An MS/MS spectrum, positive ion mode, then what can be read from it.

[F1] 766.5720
133.0862; 8
154.8076; 8
184.0732; 100 "C5H15NO4P+"
195.0067; 7
295.1737; 7
299.3034; 7
314.7746; 8
335.2540; 13
337.1087; 10
337.2740; 12 "C21H37O3+"
338.1033; 21
390.7052; 7
394.8033; 7
453.2950; 20
550.6159; 11
554.6007; 8
719.2300; 7
731.4578; 7
-> [M+H]+ of PC O-36:5, C44H80NO7P (rule-based lipid annotation). Only the total of carbons and double bonds is known. Retention 7.6 min.

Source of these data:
Study organism: Porites
MS platform: maXis
This injection: method: maXis QTOF
Project: Coral Interface Metabolomics
Keywords: Coral
